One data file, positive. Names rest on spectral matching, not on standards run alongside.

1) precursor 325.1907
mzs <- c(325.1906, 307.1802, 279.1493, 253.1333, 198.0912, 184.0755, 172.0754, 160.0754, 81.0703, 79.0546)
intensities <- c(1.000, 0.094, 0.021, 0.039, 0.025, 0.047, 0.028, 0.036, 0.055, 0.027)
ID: Quinidine, C20H24N2O2, [M+H]+, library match (level 2). SMILES c1cc(OC)cc2c(C(O)C3CC4CCN3CC4C=C)ccnc12 No standard was run, so an isomer is possible.
Peak formulas, by exact mass: 79.0546 = C6H7+; 81.0703 = C6H9+; 160.0754 = C10H10NO+ (C10H15NO lost); 172.0754 = C11H10NO+ (C9H15NO lost); 184.0755 = C12H10NO+ (C8H15NO lost); 198.0912 = C13H12NO+ (C7H13NO lost); 253.1333 = C16H17N2O+ (C4H8O lost); 279.1493 = C18H19N2O+ (C2H6O lost); 307.1802 = C20H23N2O+ (H2O lost); 325.1906 = C20H25N2O2+ (precursor)

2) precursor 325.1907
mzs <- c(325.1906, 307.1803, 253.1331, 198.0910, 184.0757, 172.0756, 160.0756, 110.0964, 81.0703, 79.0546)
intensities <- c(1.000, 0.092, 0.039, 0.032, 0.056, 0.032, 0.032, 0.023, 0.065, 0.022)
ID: [M+H]+, C20H24N2O2, C1(C(O)c2ccnc3ccc(OC)cc23)CC2CCN1CC2C=C, Quinidine [level 2] Regioisomers cannot be ruled out by MS2.
Peak formulas, by exact mass: 79.0546 = C6H7+; 81.0703 = C6H9+; 110.0964 = C7H12N+; 160.0756 = C10H10NO+ (C10H15NO lost); 172.0756 = C11H10NO+ (C9H15NO lost); 184.0757 = C12H10NO+ (C8H15NO lost); 198.0910 = C13H12NO+ (C7H13NO lost); 253.1331 = C16H17N2O+ (C4H8O lost); 307.1803 = C20H23N2O+ (H2O lost); 325.1906 = C20H25N2O2+ (precursor)

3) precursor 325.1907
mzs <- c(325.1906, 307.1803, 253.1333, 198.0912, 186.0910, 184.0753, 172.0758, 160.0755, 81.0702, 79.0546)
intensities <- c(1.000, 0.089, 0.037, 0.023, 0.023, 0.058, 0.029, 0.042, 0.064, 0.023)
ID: [M+H]+ of Quinidine (C20H24N2O2); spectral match. C=CC1CN2CCC1CC2C(O)c1ccnc2ccc(OC)cc12 Regioisomers cannot be ruled out by MS2.
Peak formulas, by exact mass: 79.0546 = C6H7+; 81.0702 = C6H9+; 160.0755 = C10H10NO+ (C10H15NO lost); 172.0758 = C11H10NO+ (C9H15NO lost); 184.0753 = C12H10NO+ (C8H15NO lost); 186.0910 = C12H12NO+ (C8H13NO lost); 198.0912 = C13H12NO+ (C7H13NO lost); 253.1333 = C16H17N2O+ (C4H8O lost); 307.1803 = C20H23N2O+ (H2O lost); 325.1906 = C20H25N2O2+ (precursor)

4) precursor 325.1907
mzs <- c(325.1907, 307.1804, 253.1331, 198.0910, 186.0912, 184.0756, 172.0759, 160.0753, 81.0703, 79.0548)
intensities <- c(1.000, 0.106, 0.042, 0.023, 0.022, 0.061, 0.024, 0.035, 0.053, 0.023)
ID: Level 2: Quinidine | C20H24N2O2 | [M+H]+ | C=CC1CN2CCC1CC2C(O)c1ccnc2ccc(OC)cc12 No standard was run, so an isomer is possible.
Peak formulas, by exact mass: 79.0548 = C6H7+; 81.0703 = C6H9+; 160.0753 = C10H10NO+ (C10H15NO lost); 172.0759 = C11H10NO+ (C9H15NO lost); 184.0756 = C12H10NO+ (C8H15NO lost); 186.0912 = C12H12NO+ (C8H13NO lost); 198.0910 = C13H12NO+ (C7H13NO lost); 253.1331 = C16H17N2O+ (C4H8O lost); 307.1804 = C20H23N2O+ (H2O lost); 325.1907 = C20H25N2O2+ (precursor)

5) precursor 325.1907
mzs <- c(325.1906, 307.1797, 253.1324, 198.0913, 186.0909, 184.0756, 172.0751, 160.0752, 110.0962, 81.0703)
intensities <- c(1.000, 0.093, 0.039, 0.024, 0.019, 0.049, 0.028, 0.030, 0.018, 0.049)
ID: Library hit: Quinidine; C20H24N2O2; [M+H]+; C=CC1CN2CCC1CC2C(O)c1ccnc2ccc(OC)cc12. Regioisomers cannot be ruled out by MS2.
Peak formulas, by exact mass: 81.0703 = C6H9+; 110.0962 = C7H12N+; 160.0752 = C10H10NO+ (C10H15NO lost); 172.0751 = C11H10NO+ (C9H15NO lost); 184.0756 = C12H10NO+ (C8H15NO lost); 186.0909 = C12H12NO+ (C8H13NO lost); 198.0913 = C13H12NO+ (C7H13NO lost); 307.1797 = C20H23N2O+ (H2O lost); 325.1906 = C20H25N2O2+ (precursor)

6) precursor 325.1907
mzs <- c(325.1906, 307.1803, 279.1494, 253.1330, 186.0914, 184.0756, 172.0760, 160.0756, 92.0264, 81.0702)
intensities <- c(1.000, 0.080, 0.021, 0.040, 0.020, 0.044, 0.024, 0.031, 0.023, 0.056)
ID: C20H24N2O2, seen as [M+H]+. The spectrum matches Quinidine, C=CC1CN2CCC1CC2C(O)c1ccnc2ccc(OC)cc12 (MSI level 2).
Peak formulas, by exact mass: 81.0702 = C6H9+; 160.0756 = C10H10NO+ (C10H15NO lost); 172.0760 = C11H10NO+ (C9H15NO lost); 184.0756 = C12H10NO+ (C8H15NO lost); 186.0914 = C12H12NO+ (C8H13NO lost); 253.1330 = C16H17N2O+ (C4H8O lost); 279.1494 = C18H19N2O+ (C2H6O lost); 307.1803 = C20H23N2O+ (H2O lost); 325.1906 = C20H25N2O2+ (precursor)

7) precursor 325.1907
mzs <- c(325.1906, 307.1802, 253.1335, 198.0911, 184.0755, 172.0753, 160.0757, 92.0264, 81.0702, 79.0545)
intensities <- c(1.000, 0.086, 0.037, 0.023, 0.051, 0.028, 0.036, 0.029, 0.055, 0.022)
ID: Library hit: Quinidine; C20H24N2O2; [M+H]+; C=CC1CN2CCC1CC2C(O)c1ccnc2ccc(OC)cc12. Regioisomers cannot be ruled out by MS2.
Peak formulas, by exact mass: 79.0545 = C6H7+; 81.0702 = C6H9+; 160.0757 = C10H10NO+ (C10H15NO lost); 172.0753 = C11H10NO+ (C9H15NO lost); 184.0755 = C12H10NO+ (C8H15NO lost); 198.0911 = C13H12NO+ (C7H13NO lost); 253.1335 = C16H17N2O+ (C4H8O lost); 307.1802 = C20H23N2O+ (H2O lost); 325.1906 = C20H25N2O2+ (precursor)

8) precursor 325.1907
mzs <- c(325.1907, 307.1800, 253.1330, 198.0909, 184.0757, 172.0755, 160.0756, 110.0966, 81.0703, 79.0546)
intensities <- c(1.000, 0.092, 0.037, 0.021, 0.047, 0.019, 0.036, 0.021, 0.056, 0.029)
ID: Putatively Quinidine (C20H24N2O2, [M+H]+): c1cc(C(O)C2CC3CCN2CC3C=C)c2cc(OC)ccc2n1. Belongs to Alkaloids and derivatives / Cinchona alkaloids.
Peak formulas, by exact mass: 79.0546 = C6H7+; 81.0703 = C6H9+; 110.0966 = C7H12N+; 160.0756 = C10H10NO+ (C10H15NO lost); 172.0755 = C11H10NO+ (C9H15NO lost); 184.0757 = C12H10NO+ (C8H15NO lost); 198.0909 = C13H12NO+ (C7H13NO lost); 253.1330 = C16H17N2O+ (C4H8O lost); 307.1800 = C20H23N2O+ (H2O lost); 325.1907 = C20H25N2O2+ (precursor)

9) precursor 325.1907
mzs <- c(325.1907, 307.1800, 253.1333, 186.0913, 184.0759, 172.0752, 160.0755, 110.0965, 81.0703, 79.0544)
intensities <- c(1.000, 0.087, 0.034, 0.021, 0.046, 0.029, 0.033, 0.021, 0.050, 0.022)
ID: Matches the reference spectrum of Quinidine. Formula C20H24N2O2, ion [M+H]+, structure C=CC1CN2CCC1CC2C(O)c1ccnc2ccc(OC)cc12. Class: Alkaloids and derivatives > Cinchona alkaloids.
Peak formulas, by exact mass: 79.0544 = C6H7+; 81.0703 = C6H9+; 110.0965 = C7H12N+; 160.0755 = C10H10NO+ (C10H15NO lost); 172.0752 = C11H10NO+ (C9H15NO lost); 184.0759 = C12H10NO+ (C8H15NO lost); 186.0913 = C12H12NO+ (C8H13NO lost); 253.1333 = C16H17N2O+ (C4H8O lost); 307.1800 = C20H23N2O+ (H2O lost); 325.1907 = C20H25N2O2+ (precursor)

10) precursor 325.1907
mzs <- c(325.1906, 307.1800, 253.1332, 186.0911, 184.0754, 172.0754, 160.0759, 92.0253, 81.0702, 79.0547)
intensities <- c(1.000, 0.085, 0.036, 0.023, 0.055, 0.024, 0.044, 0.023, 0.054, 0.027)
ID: [M+H]+, C20H24N2O2, O(C)c1ccc2nccc(C(O)C3CC4CCN3CC4C=C)c2c1, Quinidine [level 2]. (Alkaloids and derivatives > Cinchona alkaloids).
Peak formulas, by exact mass: 79.0547 = C6H7+; 81.0702 = C6H9+; 160.0759 = C10H10NO+ (C10H15NO lost); 172.0754 = C11H10NO+ (C9H15NO lost); 184.0754 = C12H10NO+ (C8H15NO lost); 186.0911 = C12H12NO+ (C8H13NO lost); 253.1332 = C16H17N2O+ (C4H8O lost); 307.1800 = C20H23N2O+ (H2O lost); 325.1906 = C20H25N2O2+ (precursor)

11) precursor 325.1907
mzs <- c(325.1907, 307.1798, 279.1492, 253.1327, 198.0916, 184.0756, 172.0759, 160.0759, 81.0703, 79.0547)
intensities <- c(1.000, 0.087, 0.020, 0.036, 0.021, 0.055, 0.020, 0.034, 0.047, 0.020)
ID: [M+H]+ of Quinidine (C20H24N2O2); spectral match. C=CC1CN2CCC1CC2C(O)c1ccnc2ccc(OC)cc12 A positional isomer or stereoisomer could give the same spectrum.
Peak formulas, by exact mass: 79.0547 = C6H7+; 81.0703 = C6H9+; 160.0759 = C10H10NO+ (C10H15NO lost); 172.0759 = C11H10NO+ (C9H15NO lost); 184.0756 = C12H10NO+ (C8H15NO lost); 198.0916 = C13H12NO+ (C7H13NO lost); 253.1327 = C16H17N2O+ (C4H8O lost); 279.1492 = C18H19N2O+ (C2H6O lost); 307.1798 = C20H23N2O+ (H2O lost); 325.1907 = C20H25N2O2+ (precursor)

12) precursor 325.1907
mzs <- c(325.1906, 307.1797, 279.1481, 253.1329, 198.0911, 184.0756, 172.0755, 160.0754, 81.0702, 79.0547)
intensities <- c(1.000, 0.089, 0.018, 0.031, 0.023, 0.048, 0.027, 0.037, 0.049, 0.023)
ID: [M+H]+ of Quinidine (C20H24N2O2); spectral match. C=CC1CN2CCC1CC2C(O)c1ccnc2ccc(OC)cc12. Class: Alkaloids and derivatives / Cinchona alkaloids.
Peak formulas, by exact mass: 79.0547 = C6H7+; 81.0702 = C6H9+; 160.0754 = C10H10NO+ (C10H15NO lost); 172.0755 = C11H10NO+ (C9H15NO lost); 184.0756 = C12H10NO+ (C8H15NO lost); 198.0911 = C13H12NO+ (C7H13NO lost); 253.1329 = C16H17N2O+ (C4H8O lost); 307.1797 = C20H23N2O+ (H2O lost); 325.1906 = C20H25N2O2+ (precursor)

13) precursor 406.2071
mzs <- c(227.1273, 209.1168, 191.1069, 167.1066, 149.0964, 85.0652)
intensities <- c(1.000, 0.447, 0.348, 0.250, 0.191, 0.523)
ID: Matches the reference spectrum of 12:4+3O fatty acyl hexoside. Formula C18H28O9, ion [M+NH4]+, structure O=C(O)CC1CCC(=O)C1CC=CCCOC1OC(CO)C(O)C(O)C1O. Isomers are not excluded. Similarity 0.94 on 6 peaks.
Peak formulas, by exact mass: 85.0652 = C5H9O+; 149.0964 = C10H13O+; 167.1066 = C10H15O2+; 191.1069 = C12H15O2+; 209.1168 = C12H17O3+ (C6H15NO6 lost); 227.1273 = C12H19O4+ (C6H13NO5 lost)

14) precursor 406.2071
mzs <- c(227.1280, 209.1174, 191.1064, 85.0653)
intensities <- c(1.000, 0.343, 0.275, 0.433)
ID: Likely formula C18H28O9 ([M+NH4]+, ion C18H32NO9+). Likely class: Fatty Acyls. (p = 0.99).
Peak formulas, by exact mass: 85.0653 = C5H9O+; 191.1064 = C12H15O2+; 209.1174 = C12H17O3+ (C6H15NO6 lost); 227.1280 = C12H19O4+ (C6H13NO5 lost)
Chance of each structure for C18H28O9 [M+NH4]+: 12:4+3O fatty acyl hexoside, O=C(O)CC1CCC(=O)C1CC=CCCOC1OC(CO)C(O)C(O)C1O (11%); CC(C=CCC1C(=O)CCC1CC(=O)O)OC1(O)C(CO)OCC(O)C1O (3%); O=C(O)CC1CCC(=O)C1CC=CCCOCC1OC(O)C(O)C(O)C1O (3%); other (83%)

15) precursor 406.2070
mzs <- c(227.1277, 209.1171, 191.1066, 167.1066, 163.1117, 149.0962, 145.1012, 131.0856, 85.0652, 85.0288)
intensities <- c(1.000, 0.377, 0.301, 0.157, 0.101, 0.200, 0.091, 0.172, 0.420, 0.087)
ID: [M+NH4]+, C18H28O9, O=C(O)CC1CCC(=O)C1CC=CCCOC1OC(CO)C(O)C(O)C1O, 12:4+3O fatty acyl hexoside [level 2] Regioisomers cannot be ruled out by MS2.
Peak formulas, by exact mass: 85.0288 = C4H5O2+; 85.0652 = C5H9O+; 131.0856 = C10H11+; 145.1012 = C11H13+; 149.0962 = C10H13O+; 163.1117 = C11H15O+; 167.1066 = C10H15O2+; 191.1066 = C12H15O2+; 209.1171 = C12H17O3+ (C6H15NO6 lost); 227.1277 = C12H19O4+ (C6H13NO5 lost)

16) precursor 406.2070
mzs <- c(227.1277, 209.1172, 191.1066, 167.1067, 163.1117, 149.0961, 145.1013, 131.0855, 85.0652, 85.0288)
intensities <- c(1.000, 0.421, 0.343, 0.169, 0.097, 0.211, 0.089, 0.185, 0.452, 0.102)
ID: Neutral formula C18H28O9 ([M+NH4]+); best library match 12:4+3O fatty acyl hexoside, SMILES O=C(O)CC1CCC(=O)C1CC=CCCOC1OC(CO)C(O)C(O)C1O. Stereochemistry is not determined.
Peak formulas, by exact mass: 85.0288 = C4H5O2+; 85.0652 = C5H9O+; 131.0855 = C10H11+; 145.1013 = C11H13+; 149.0961 = C10H13O+; 163.1117 = C11H15O+; 167.1067 = C10H15O2+; 191.1066 = C12H15O2+; 209.1172 = C12H17O3+ (C6H15NO6 lost); 227.1277 = C12H19O4+ (C6H13NO5 lost)

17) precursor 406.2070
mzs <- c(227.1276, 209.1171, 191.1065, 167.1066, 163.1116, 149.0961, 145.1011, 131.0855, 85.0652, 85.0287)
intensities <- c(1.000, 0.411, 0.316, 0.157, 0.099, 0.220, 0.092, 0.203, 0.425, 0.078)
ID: Level 2: 12:4+3O fatty acyl hexoside | C18H28O9 | [M+NH4]+ | O=C1CCC(CC(=O)O)C1CC=CCCOC1OC(CO)C(O)C(O)C1O Stereochemistry is not determined.
Peak formulas, by exact mass: 85.0287 = C4H5O2+; 85.0652 = C5H9O+; 131.0855 = C10H11+; 145.1011 = C11H13+; 149.0961 = C10H13O+; 163.1116 = C11H15O+; 167.1066 = C10H15O2+; 191.1065 = C12H15O2+; 209.1171 = C12H17O3+ (C6H15NO6 lost); 227.1276 = C12H19O4+ (C6H13NO5 lost)

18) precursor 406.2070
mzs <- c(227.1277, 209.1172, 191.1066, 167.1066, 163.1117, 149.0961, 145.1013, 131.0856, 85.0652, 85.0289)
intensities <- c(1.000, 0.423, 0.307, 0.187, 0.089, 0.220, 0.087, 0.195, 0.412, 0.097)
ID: [M+NH4]+ of 12:4+3O fatty acyl hexoside (C18H28O9); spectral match. O=C(O)CC1CCC(=O)C1CC=CCCOC1OC(CO)C(O)C(O)C1O No standard was run, so an isomer is possible.
Peak formulas, by exact mass: 85.0289 = C4H5O2+; 85.0652 = C5H9O+; 131.0856 = C10H11+; 145.1013 = C11H13+; 149.0961 = C10H13O+; 163.1117 = C11H15O+; 167.1066 = C10H15O2+; 191.1066 = C12H15O2+; 209.1172 = C12H17O3+ (C6H15NO6 lost); 227.1277 = C12H19O4+ (C6H13NO5 lost)

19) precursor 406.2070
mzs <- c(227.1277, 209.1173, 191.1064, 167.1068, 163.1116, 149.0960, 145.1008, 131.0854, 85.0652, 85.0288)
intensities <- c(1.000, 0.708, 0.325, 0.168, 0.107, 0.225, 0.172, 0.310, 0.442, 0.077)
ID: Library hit: 12:4+3O fatty acyl hexoside; C18H28O9; [M+NH4]+; O=C(O)CC1CCC(=O)C1CC=CCCOC1OC(CO)C(O)C(O)C1O. Isomers are not excluded. Class: Lipids and lipid-like molecules > Fatty Acyls.
Peak formulas, by exact mass: 85.0288 = C4H5O2+; 85.0652 = C5H9O+; 131.0854 = C10H11+; 145.1008 = C11H13+; 149.0960 = C10H13O+; 163.1116 = C11H15O+; 167.1068 = C10H15O2+; 191.1064 = C12H15O2+; 209.1173 = C12H17O3+ (C6H15NO6 lost); 227.1277 = C12H19O4+ (C6H13NO5 lost)

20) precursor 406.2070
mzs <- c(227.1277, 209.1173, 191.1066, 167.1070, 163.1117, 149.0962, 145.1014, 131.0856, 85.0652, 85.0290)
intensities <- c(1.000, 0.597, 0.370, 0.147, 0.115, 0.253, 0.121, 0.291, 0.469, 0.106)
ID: Level 2: 12:4+3O fatty acyl hexoside | C18H28O9 | [M+NH4]+ | C1CC(=O)C(CC=CCCOC2OC(CO)C(O)C(O)C2O)C1CC(=O)O A positional isomer or stereoisomer could give the same spectrum. (Lipids and lipid-like molecules > Fatty Acyls). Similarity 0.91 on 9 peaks.
Peak formulas, by exact mass: 85.0290 = C4H5O2+; 85.0652 = C5H9O+; 131.0856 = C10H11+; 145.1014 = C11H13+; 149.0962 = C10H13O+; 163.1117 = C11H15O+; 167.1070 = C10H15O2+; 191.1066 = C12H15O2+; 209.1173 = C12H17O3+ (C6H15NO6 lost); 227.1277 = C12H19O4+ (C6H13NO5 lost)

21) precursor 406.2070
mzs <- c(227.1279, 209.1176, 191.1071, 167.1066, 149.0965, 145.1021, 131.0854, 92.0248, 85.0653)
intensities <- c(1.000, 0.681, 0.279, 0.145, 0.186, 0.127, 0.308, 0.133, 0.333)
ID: [M+NH4]+, C18H28O9, C(CC=CCC1C(=O)CCC1CC(=O)O)OC1OC(CO)C(O)C(O)C1O, 12:4+3O fatty acyl hexoside [level 2] Regioisomers cannot be ruled out by MS2. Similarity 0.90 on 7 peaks.
Peak formulas, by exact mass: 85.0653 = C5H9O+; 131.0854 = C10H11+; 145.1021 = C11H13+; 149.0965 = C10H13O+; 167.1066 = C10H15O2+; 191.1071 = C12H15O2+; 209.1176 = C12H17O3+ (C6H15NO6 lost); 227.1279 = C12H19O4+ (C6H13NO5 lost)

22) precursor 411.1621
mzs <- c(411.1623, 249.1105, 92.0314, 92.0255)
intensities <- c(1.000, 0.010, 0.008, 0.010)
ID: Composition C18H28NaO9+; not identified further. Another ion of the same compound would help confirm this. (p = 0.96).
Peak formulas, by exact mass: 92.0255 = C6H4O+•; 249.1105 = C12H18NaO4+ (C6H10O5 lost); 411.1623 = C18H28NaO9+ (precursor)

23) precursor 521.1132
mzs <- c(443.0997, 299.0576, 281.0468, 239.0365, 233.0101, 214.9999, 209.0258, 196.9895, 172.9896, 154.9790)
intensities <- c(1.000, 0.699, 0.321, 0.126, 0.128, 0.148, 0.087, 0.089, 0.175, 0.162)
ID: Not annotated.

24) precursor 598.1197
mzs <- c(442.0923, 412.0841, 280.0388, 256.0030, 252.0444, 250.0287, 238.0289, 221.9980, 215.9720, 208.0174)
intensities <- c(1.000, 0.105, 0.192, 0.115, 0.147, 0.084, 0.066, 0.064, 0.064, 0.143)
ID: Not annotated.

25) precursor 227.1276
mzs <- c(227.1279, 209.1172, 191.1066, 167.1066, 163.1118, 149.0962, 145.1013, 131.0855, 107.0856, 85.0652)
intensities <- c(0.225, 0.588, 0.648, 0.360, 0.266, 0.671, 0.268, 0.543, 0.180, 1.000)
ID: Formula C12H18O4, ion [M+H]+. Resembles 12-hydroxyjasmonic acid (C(=O)(O)CC1CCC(=O)C1CC=CCCO) but not peak for peak; possibly an isomer. (Lipids and lipid-like molecules / Fatty Acyls) Co-elutes with scan 19, which gives this ion as a fragment: possibly formed in the source.
Peak formulas, by exact mass: 85.0652 = C5H9O+ (C7H10O3 lost); 131.0855 = C10H11+ (C2H8O4 lost); 145.1013 = C11H13+ (CH6O4 lost); 149.0962 = C10H13O+ (C2H6O3 lost); 163.1118 = C11H15O+ (CH2O2 + H2O lost); 167.1066 = C10H15O2+ (C2H4O2 lost); 191.1066 = C12H15O2+ (2 H2O lost); 209.1172 = C12H17O3+ (H2O lost); 227.1279 = C12H19O4+ (precursor)

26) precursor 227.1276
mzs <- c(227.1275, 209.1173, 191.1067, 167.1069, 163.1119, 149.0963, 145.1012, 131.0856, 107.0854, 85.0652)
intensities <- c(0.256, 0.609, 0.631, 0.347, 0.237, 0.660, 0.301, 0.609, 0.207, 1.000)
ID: [M+H]+ of C12H18O4. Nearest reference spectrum 12-hydroxyjasmonic acid, O=C(O)CC1CCC(=O)C1CC=CCCO; the fit is partial, so an isomer is as likely. May be an in-source fragment of scan 20.
Peak formulas, by exact mass: 85.0652 = C5H9O+ (C7H10O3 lost); 131.0856 = C10H11+ (C2H8O4 lost); 145.1012 = C11H13+ (CH6O4 lost); 149.0963 = C10H13O+ (C2H6O3 lost); 163.1119 = C11H15O+ (CH2O2 + H2O lost); 167.1069 = C10H15O2+ (C2H4O2 lost); 191.1067 = C12H15O2+ (2 H2O lost); 209.1173 = C12H17O3+ (H2O lost); 227.1275 = C12H19O4+ (precursor)

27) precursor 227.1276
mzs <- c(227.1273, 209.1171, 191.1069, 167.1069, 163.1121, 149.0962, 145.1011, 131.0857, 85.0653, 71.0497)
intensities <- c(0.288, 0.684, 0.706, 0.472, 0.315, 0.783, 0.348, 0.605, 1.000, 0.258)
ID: C12H18O4, [M+H]+: 12-hydroxyjasmonic acid or an isomer (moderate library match). O=C(O)CC1CCC(=O)C1CC=CCCO. (Lipids and lipid-like molecules > Fatty Acyls) May be an in-source fragment of scan 21.
Peak formulas, by exact mass: 71.0497 = C4H7O+ (C8H12O3 lost); 85.0653 = C5H9O+ (C7H10O3 lost); 131.0857 = C10H11+ (C2H8O4 lost); 145.1011 = C11H13+ (CH6O4 lost); 149.0962 = C10H13O+ (C2H6O3 lost); 163.1121 = C11H15O+ (CH2O2 + H2O lost); 167.1069 = C10H15O2+ (C2H4O2 lost); 191.1069 = C12H15O2+ (2 H2O lost); 209.1171 = C12H17O3+ (H2O lost); 227.1273 = C12H19O4+ (precursor)

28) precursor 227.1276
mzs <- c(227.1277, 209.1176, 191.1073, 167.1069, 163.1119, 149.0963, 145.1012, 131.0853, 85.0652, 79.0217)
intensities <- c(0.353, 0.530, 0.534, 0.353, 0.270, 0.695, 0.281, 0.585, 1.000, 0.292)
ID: C12H18O4, [M+H]+: 12-hydroxyjasmonic acid or an isomer (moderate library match). O=C(O)CC1CCC(=O)C1CC=CCCO. Belongs to Fatty Acyls. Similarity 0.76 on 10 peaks.
Peak formulas, by exact mass: 85.0652 = C5H9O+ (C7H10O3 lost); 131.0853 = C10H11+ (C2H8O4 lost); 145.1012 = C11H13+ (CH6O4 lost); 149.0963 = C10H13O+ (C2H6O3 lost); 163.1119 = C11H15O+ (CH2O2 + H2O lost); 167.1069 = C10H15O2+ (C2H4O2 lost); 191.1073 = C12H15O2+ (2 H2O lost); 209.1176 = C12H17O3+ (H2O lost); 227.1277 = C12H19O4+ (precursor)

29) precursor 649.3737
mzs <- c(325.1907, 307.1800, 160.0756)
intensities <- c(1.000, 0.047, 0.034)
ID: Composition C40H49N4O4+; not identified further. (p = 0.97).
Peak formulas, by exact mass: 307.1800 = C20H23N2O+; 325.1907 = C20H25N2O2+

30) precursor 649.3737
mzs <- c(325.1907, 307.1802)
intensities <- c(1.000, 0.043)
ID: Composition C40H49N4O4+; not identified further. (p = 0.97).
Peak formulas, by exact mass: 307.1802 = C20H23N2O+; 325.1907 = C20H25N2O2+
